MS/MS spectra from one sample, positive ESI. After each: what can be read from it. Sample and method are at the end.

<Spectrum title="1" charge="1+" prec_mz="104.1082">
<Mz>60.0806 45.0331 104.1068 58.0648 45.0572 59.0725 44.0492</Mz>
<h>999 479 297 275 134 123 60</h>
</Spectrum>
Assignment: Ion formula C5H14NO+; adduct and structure open. Estimated probability 0.92. Eluted at 21.6 min.
Peak formulas, by exact mass: 44.0492 = C2H6N+; 45.0331 = C2H5O+; 58.0648 = C3H8N+; 60.0806 = C3H10N+; 104.1068 = C5H14NO+ (precursor)

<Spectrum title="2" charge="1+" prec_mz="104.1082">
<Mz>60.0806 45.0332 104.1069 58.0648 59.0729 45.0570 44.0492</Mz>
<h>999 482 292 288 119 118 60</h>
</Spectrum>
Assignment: Ion formula C5H14NO+; adduct and structure open. Estimated probability 0.92. Eluted at 23.0 min.
Peak formulas, by exact mass: 44.0492 = C2H6N+; 45.0332 = C2H5O+; 58.0648 = C3H8N+; 60.0806 = C3H10N+; 104.1069 = C5H14NO+ (precursor)

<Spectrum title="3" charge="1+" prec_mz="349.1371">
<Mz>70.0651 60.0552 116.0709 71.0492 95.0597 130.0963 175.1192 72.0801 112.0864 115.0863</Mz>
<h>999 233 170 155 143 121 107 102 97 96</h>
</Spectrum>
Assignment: C12H21N4O8+; most likely C12H20N4O8 as [M+H]+. No structure assigned. Estimated probability 0.98. Eluted at 19.7 min.
Possible structures for C12H20N4O8 [M+H]+ (probability): N=C(N)NCCCC(NC(=O)C(O)(CC(=O)O)CC(=O)O)C(=O)O: 0.21; N2-(2-Carboxymethyl-2-hydroxysuccinoyl)arginine, COC(=O)C(O)(CC(=O)O)C(=O)NC(CCCNC(=N)N)C(=O)O: 0.10; NC(N)=NCCCC(N)C(=O)OC(=O)CC(O)(CC(=O)O)C(=O)O: 0.05; none of these: 0.64
Peak formulas, by exact mass: 70.0651 = C4H8N+; 71.0492 = C4H7O+; 72.0801 = C4H10N+; 95.0597 = C5H7N2+; 112.0864 = C5H10N3+; 115.0863 = C5H11N2O+; 116.0709 = C5H10NO2+; 175.1192 = C6H15N4O2+

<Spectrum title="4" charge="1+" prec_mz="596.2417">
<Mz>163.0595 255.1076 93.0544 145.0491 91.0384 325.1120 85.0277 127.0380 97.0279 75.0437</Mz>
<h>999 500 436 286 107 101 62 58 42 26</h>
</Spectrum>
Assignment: C21H42NO18+; most likely C21H38O18 as [M+NH4]+. No structure assigned. Likely class: Glycerolipids. Estimated probability 0.99. Eluted at 19.5 min.
Peak formulas, by exact mass: 85.0277 = C4H5O2+; 91.0384 = C3H7O3+; 93.0544 = C3H9O3+; 97.0279 = C5H5O2+; 127.0380 = C6H7O3+; 145.0491 = C6H9O4+; 163.0595 = C6H11O5+; 255.1076 = C9H19O8+; 325.1120 = C12H21O10+

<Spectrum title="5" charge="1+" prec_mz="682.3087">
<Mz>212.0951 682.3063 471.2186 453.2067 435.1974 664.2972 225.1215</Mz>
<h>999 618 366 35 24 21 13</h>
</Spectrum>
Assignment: No confident match or formula. Eluted at 22.8 min.

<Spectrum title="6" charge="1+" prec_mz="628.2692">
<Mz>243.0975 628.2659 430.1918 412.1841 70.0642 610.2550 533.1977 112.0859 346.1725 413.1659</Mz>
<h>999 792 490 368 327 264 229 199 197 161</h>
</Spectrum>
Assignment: C31H37F3N7O2S+ fits the precursor and fragments; [M+H]+ of C31H36F3N7O2S. Structure not assigned. Eluted at 19.7 min.
Peak formulas, by exact mass: 70.0642 = C4H8N+; 112.0859 = C5H10N3+; 413.1659 = C26H22FN2O2+; 430.1918 = C26H25FN3O2+; 533.1977 = C30H28F3N4S+; 610.2550 = C31H35F3N7OS+; 628.2659 = C31H37F3N7O2S+ (precursor)

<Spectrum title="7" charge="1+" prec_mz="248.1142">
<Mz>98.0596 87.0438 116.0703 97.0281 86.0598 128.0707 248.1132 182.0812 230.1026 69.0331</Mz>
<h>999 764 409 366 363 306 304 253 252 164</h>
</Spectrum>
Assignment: Ion formula C10H18NO6+; adduct and structure open. Estimated probability 1.00. Eluted at 17.6 min.
Peak formulas, by exact mass: 69.0331 = C4H5O+; 86.0598 = C4H8NO+; 87.0438 = C4H7O2+; 97.0281 = C5H5O2+; 98.0596 = C5H8NO+; 116.0703 = C5H10NO2+; 128.0707 = C6H10NO2+; 182.0812 = C9H12NO3+; 230.1026 = C10H16NO5+; 248.1132 = C10H18NO6+ (precursor)

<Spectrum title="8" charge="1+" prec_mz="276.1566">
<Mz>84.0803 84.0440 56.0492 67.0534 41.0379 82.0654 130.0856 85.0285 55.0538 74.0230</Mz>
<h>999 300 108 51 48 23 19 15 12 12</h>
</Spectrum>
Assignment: C11H22N3O5+; most likely C11H21N3O5 as [M+H]+. No structure assigned. Likely class: Carboxylic acids and derivatives. Estimated probability 0.99. Eluted at 19.0 min.
Possible structures for C11H21N3O5 [M+H]+ (probability): gamma-Glutamyllysine, NCCCCC(NC(=O)CCC(N)C(=O)O)C(=O)O: 0.34; lysylglutamic acid, NCCCCC(N)C(=O)NC(CCC(=O)O)C(=O)O: 0.10; H-Glu-Lys-OH, NCCCCC(NC(=O)C(N)CCC(=O)O)C(=O)O: 0.04; NC(CCCCNC(=O)CCC(N)C(=O)O)C(=O)O: 0.04; none of these: 0.48
Peak formulas, by exact mass: 41.0379 = C3H5+; 56.0492 = C3H6N+; 67.0534 = C5H7+; 84.0440 = C4H6NO+; 84.0803 = C5H10N+

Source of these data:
Organism or sample type: Mus musculus
Mass spectrometer: Agilent 6545 series quadrupole
Time: day 8
Strain: C57BL/6
Material: feces
Mouse group: A
Data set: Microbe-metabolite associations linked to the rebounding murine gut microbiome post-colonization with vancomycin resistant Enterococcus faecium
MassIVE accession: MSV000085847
